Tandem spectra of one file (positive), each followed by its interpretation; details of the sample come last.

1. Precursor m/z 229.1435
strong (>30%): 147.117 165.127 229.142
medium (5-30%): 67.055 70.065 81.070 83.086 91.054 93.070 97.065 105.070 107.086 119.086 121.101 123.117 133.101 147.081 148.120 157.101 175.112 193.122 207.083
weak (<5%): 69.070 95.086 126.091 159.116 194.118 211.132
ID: Level 3: C12H20O4 | [M+H]+ | FA 12:2;O2 or isomer. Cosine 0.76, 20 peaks. It comes off at 201 s.
Annotated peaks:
  67.055: C5H7+
  69.070: C5H9+
  81.070: C6H9+
  83.086: C6H11+
  91.054: C7H7+
  93.070: C7H9+
  95.086: C7H11+
  97.065: C6H9O+
  105.070: C8H9+
  107.086: C8H11+
  119.086: C9H11+
  121.101: C9H13+
  123.117: C9H15+
  133.101: C10H13+ (loss of C2H8O4)
  147.117: C11H15+ (loss of CH6O4)
  157.101: C12H13+ (loss of H8O4)
  165.127: C11H17O+ (loss of CH2O2 + H2O)
  175.112: C12H15O+ (loss of 3 H2O)
  193.122: C12H17O2+ (loss of 2 H2O)
  229.142: precursor

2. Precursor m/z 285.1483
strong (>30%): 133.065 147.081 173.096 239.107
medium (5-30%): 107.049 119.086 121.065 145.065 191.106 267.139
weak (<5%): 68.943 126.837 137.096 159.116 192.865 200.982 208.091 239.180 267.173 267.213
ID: The ion is C18H21O3+. It comes off at 193 s.
Annotated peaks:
  107.049: C7H7O+
  119.086: C9H11+
  121.065: C8H9O+
  133.065: C9H9O+
  145.065: C10H9O+
  147.081: C10H11O+
  173.096: C12H13O+
  191.106: C12H15O2+ (loss of C6H6O)
  239.107: C16H15O2+ (loss of C2H6O)
  267.139: C18H19O2+ (loss of H2O)

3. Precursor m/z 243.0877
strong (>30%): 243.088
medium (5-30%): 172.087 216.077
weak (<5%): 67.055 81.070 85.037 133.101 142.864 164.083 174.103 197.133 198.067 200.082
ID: Best structure, with high confidence: lumichrome, Cc1cc2nc3[nH]c(=O)[nH]c(=O)c3nc2cc1C (C12H10N4O2, [M+H]+). Class: Pteridines and derivatives. It comes off at 194 s.
Annotated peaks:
  67.055: C5H7+
  172.087: C10H10N3+ (loss of C2HNO2)
  198.067: C11H8N3O+ (loss of CH3NO)
  200.082: C11H10N3O+ (loss of HNCO)
  216.077: C11H10N3O2+ (loss of HCN)
  243.088: precursor
Ranked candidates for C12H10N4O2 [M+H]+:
  lumichrome, Cc1cc2nc3[nH]c(=O)[nH]c(=O)c3nc2cc1C (0.93)
  not listed (0.07)

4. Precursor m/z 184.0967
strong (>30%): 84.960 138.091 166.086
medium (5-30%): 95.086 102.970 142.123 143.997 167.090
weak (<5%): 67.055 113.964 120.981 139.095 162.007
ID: Ion C9H14NO3+, likely [M+H]+ of C9H13NO3; structure open. It comes off at 197 s.
Annotated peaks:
  67.055: C5H7+
  95.086: C7H11+ (loss of C2H3NO3)
  138.091: C8H12NO+ (loss of CH2O2)
  166.086: C9H12NO2+ (loss of H2O)

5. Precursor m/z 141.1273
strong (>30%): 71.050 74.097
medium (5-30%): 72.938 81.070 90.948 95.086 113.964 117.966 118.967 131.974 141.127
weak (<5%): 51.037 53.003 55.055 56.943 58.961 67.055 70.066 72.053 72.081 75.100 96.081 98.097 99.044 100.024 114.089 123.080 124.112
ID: Ion C9H17O+, likely [M+H]+ of C9H16O; structure open. Class: Organooxygen compounds. It comes off at 202 s.
Annotated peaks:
  71.050: C4H7O+ (loss of C5H10)
  81.070: C6H9+ (loss of C3H8O)
  95.086: C7H11+ (loss of C2H6O)
  141.127: precursor
Ranked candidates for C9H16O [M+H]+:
  3-nonen-2-one, CCCCCC=CC(C)=O (0.47)
  nona-1,3-dien-1-ol, CCCCCC=CC=CO (0.09)
  6-methylocta-1,3-dien-1-ol, CCC(C)CC=CC=CO (0.07)
  6-methyloct-3-en-2-one, CCC(C)CC=CC(C)=O (0.03)
  not listed (0.34)

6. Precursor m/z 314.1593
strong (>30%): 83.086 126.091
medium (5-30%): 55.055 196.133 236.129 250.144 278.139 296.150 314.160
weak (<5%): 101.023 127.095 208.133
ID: The ion is C15H24NO6+. Class: Carboxylic acids and derivatives. It comes off at 198 s.
Annotated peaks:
  55.055: C4H7+
  83.086: C6H11+
  126.091: C7H12NO+
  196.133: C11H18NO2+
  236.129: C13H18NO3+ (loss of C2H6O3)
  250.144: C14H20NO3+ (loss of CH2O2 + H2O)
  278.139: C15H20NO4+ (loss of 2 H2O)
  296.150: C15H22NO5+ (loss of H2O)
  314.160: precursor

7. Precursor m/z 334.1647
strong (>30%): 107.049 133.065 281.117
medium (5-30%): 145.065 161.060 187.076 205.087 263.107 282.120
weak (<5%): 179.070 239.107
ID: Ion C18H24NO5+, likely [M+NH4]+ of C18H20O5; structure open. It comes off at 196 s.
Annotated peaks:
  107.049: C7H7O+
  133.065: C9H9O+
  145.065: C10H9O+
  161.060: C10H9O2+
  187.076: C12H11O2+
  205.087: C12H13O3+
  239.107: C16H15O2+ (loss of C2H9NO3)
  263.107: C18H15O2+ (loss of H9NO3)
  281.117: C18H17O3+ (loss of 2 H2O + NH3)

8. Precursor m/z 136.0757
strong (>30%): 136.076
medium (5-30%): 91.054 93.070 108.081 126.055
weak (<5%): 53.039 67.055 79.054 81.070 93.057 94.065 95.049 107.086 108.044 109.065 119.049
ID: The ion is C8H10NO+. It comes off at 187 s.
Annotated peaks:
  53.039: C4H5+ (loss of C4H5NO)
  67.055: C5H7+ (loss of C3H3NO)
  79.054: C6H7+ (loss of C2H3NO)
  81.070: C6H9+ (loss of C2HNO)
  91.054: C7H7+ (loss of CH3NO)
  93.070: C7H9+ (loss of HNCO)
  94.065: C6H8N+ (loss of C2H2O)
  95.049: C6H7O+ (loss of C2H3N)
  108.044: C6H6NO+ (loss of C2H4)
  108.081: C7H10N+ (loss of CO)
  109.065: C7H9O+ (loss of HCN)
  119.049: C8H7O+ (loss of NH3)
  136.076: precursor

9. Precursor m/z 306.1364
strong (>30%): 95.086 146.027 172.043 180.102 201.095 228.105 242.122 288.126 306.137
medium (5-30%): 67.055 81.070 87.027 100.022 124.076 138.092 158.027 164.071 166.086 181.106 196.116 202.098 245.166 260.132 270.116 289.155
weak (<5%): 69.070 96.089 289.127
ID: Ion C13H24NO5S+, likely [M+H]+ of C13H23NO5S; structure open. Class: Carboxylic acids and derivatives. It comes off at 189 s.
Annotated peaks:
  67.055: C5H7+
  69.070: C5H9+
  81.070: C6H9+
  87.027: C4H7S+
  95.086: C7H11+
  100.022: C4H6NS+
  124.076: C7H10NO+
  138.092: C8H12NO+
  146.027: C5H8NO2S+
  158.027: C6H8NO2S+
  164.071: C9H10NO2+
  166.086: C9H12NO2+
  172.043: C7H10NO2S+
  180.102: C10H14NO2+
  196.116: C11H18NS+
  201.095: C10H17O2S+
  228.105: C11H18NO2S+ (loss of C2H6O3)
  242.122: C12H20NO2S+ (loss of CH2O2 + H2O)
  260.132: C12H22NO3S+ (loss of CH2O2)
  270.116: C13H20NO3S+ (loss of 2 H2O)
  288.126: C13H22NO4S+ (loss of H2O)
  306.137: precursor

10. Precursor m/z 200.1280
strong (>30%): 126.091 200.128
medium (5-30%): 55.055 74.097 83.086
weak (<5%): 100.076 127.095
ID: The ion is C10H18NO3+. It comes off at 199 s.
Annotated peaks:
  55.055: C4H7+
  74.097: C4H12N+
  83.086: C6H11+
  126.091: C7H12NO+ (loss of C3H6O2)
  200.128: precursor

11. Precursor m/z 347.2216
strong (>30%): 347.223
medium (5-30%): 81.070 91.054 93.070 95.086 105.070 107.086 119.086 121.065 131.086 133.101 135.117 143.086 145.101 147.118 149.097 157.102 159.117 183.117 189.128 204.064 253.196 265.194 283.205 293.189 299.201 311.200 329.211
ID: Ion C21H31O4+, likely [M+H]+ of C21H30O4; structure open. It comes off at 185 s.
Annotated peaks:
  81.070: C6H9+
  91.054: C7H7+
  93.070: C7H9+
  95.086: C7H11+
  105.070: C8H9+
  107.086: C8H11+
  119.086: C9H11+
  121.065: C8H9O+
  131.086: C10H11+
  133.101: C10H13+
  135.117: C10H15+
  143.086: C11H11+
  145.101: C11H13+
  147.118: C11H15+
  149.097: C10H13O+
  157.102: C12H13+
  159.117: C12H15+
  183.117: C14H15+
  189.128: C13H17O+
  253.196: C19H25+ (loss of C2H6O4)
  299.201: C20H27O2+ (loss of CH4O2)
  311.200: C21H27O2+ (loss of 2 H2O)
  329.211: C21H29O3+ (loss of H2O)
  347.223: precursor
Ranked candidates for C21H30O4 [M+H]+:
  CC12CCC(=O)CC1=CCC1C2C(O)CC2(C)C(C(=O)CO)CCC12 (0.30)
  CC12CC(=O)C3C(CCC4CC5OC5CC43C)C1CCC2C(=O)CO (0.03)
  not listed (0.67)

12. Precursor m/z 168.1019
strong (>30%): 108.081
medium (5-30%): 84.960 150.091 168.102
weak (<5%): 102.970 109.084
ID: Ion C9H14NO2+, likely [M+H]+ of C9H13NO2; structure open. It comes off at 202 s.
Annotated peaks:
  108.081: C7H10N+ (loss of C2H4O2)
  150.091: C9H12NO+ (loss of H2O)
  168.102: precursor

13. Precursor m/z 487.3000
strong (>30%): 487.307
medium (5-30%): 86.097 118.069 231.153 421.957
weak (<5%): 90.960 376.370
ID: Not annotated. It comes off at 198 s.

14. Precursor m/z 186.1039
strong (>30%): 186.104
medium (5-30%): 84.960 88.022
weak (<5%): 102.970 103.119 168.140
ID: No annotation. It comes off at 186 s.

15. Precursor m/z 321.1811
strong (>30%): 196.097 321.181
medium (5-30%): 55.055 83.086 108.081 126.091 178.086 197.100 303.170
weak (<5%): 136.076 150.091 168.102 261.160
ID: Ion formula probably C17H25N2O4+. It comes off at 189 s.
Annotated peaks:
  55.055: C4H7+
  83.086: C6H11+
  108.081: C7H10N+
  126.091: C7H12NO+
  136.076: C8H10NO+
  178.086: C10H12NO2+
  196.097: C10H14NO3+
  303.170: C17H23N2O3+ (loss of H2O)
  321.181: precursor

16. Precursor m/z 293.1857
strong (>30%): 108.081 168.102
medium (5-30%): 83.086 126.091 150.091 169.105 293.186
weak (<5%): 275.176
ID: The ion is C16H25N2O3+. It comes off at 189 s.
Annotated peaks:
  83.086: C6H11+
  108.081: C7H10N+
  126.091: C7H12NO+
  150.091: C9H12NO+
  168.102: C9H14NO2+
  275.176: C16H23N2O2+ (loss of H2O)
  293.186: precursor

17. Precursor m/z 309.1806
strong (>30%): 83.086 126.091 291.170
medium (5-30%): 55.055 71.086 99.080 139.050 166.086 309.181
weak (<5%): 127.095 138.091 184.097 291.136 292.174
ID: Ion formula probably C16H25N2O4+. Another ion of the same compound would help confirm this. It comes off at 186 s.
Annotated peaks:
  55.055: C4H7+
  71.086: C5H11+
  83.086: C6H11+
  99.080: C6H11O+
  126.091: C7H12NO+
  139.050: C6H7N2O2+
  166.086: C9H12NO2+
  291.170: C16H23N2O3+ (loss of H2O)
  309.181: precursor

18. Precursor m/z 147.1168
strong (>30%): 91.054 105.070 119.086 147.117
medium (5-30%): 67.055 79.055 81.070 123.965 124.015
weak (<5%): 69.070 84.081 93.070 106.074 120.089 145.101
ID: The ion is C11H15+. May be an in-source fragment. It comes off at 202 s.
Annotated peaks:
  67.055: C5H7+ (loss of C6H8)
  69.070: C5H9+ (loss of C6H6)
  79.055: C6H7+ (loss of C5H8)
  81.070: C6H9+ (loss of C5H6)
  91.054: C7H7+ (loss of C4H8)
  93.070: C7H9+ (loss of C4H6)
  105.070: C8H9+ (loss of C3H6)
  119.086: C9H11+ (loss of C2H4)
  147.117: precursor

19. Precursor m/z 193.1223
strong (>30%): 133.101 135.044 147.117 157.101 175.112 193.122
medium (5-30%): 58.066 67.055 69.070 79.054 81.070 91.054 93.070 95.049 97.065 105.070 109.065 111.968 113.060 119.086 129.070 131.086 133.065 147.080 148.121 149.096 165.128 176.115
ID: The ion is C12H17O2+. It comes off at 202 s.
Annotated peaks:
  67.055: C5H7+
  69.070: C5H9+
  79.054: C6H7+
  81.070: C6H9+
  91.054: C7H7+
  93.070: C7H9+
  95.049: C6H7O+ (loss of C6H10O)
  97.065: C6H9O+ (loss of C6H8O)
  105.070: C8H9+ (loss of C4H8O2)
  109.065: C7H9O+ (loss of C5H8O)
  113.060: C6H9O2+ (loss of C6H8)
  119.086: C9H11+ (loss of C3H6O2)
  129.070: C10H9+ (loss of C2H8O2)
  131.086: C10H11+ (loss of C2H6O2)
  133.065: C9H9O+ (loss of C3H8O)
  133.101: C10H13+ (loss of C2H4O2)
  135.044: C8H7O2+ (loss of C4H10)
  147.080: C10H11O+ (loss of C2H6O)
  147.117: C11H15+ (loss of CH2O2)
  149.096: C10H13O+ (loss of C2H4O)
  157.101: C12H13+ (loss of 2 H2O)
  165.128: C11H17O+ (loss of CO)
  175.112: C12H15O+ (loss of H2O)
  193.122: precursor

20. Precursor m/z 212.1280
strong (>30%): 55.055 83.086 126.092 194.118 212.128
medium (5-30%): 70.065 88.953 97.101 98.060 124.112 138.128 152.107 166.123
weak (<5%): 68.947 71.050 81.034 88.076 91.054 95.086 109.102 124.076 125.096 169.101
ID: The ion is C11H18NO3+. It comes off at 195 s.
Annotated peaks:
  55.055: C4H7+
  70.065: C4H8N+
  81.034: C5H5O+
  83.086: C6H11+
  88.076: C4H10NO+
  97.101: C7H13+
  98.060: C5H8NO+
  109.102: C8H13+
  124.112: C8H14N+ (loss of C3H4O3)
  126.092: C7H12NO+ (loss of C4H6O2)
  138.128: C9H16N+ (loss of C2H2O3)
  152.107: C9H14NO+ (loss of C2H4O2)
  166.123: C10H16NO+ (loss of CH2O2)
  194.118: C11H16NO2+ (loss of H2O)
  212.128: precursor

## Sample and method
Species: Rattus norvegicus
Acquired on: Q Exactive
Preparation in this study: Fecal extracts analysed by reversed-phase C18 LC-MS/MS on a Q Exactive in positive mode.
Setting: chronic disruption of rhythms
Treatment: prebiotic diet
Material: feces
Title: ONR Primary - Rat - fecal
Tags: ONR, Stool, metabolomics, sleep, GNPS
MassIVE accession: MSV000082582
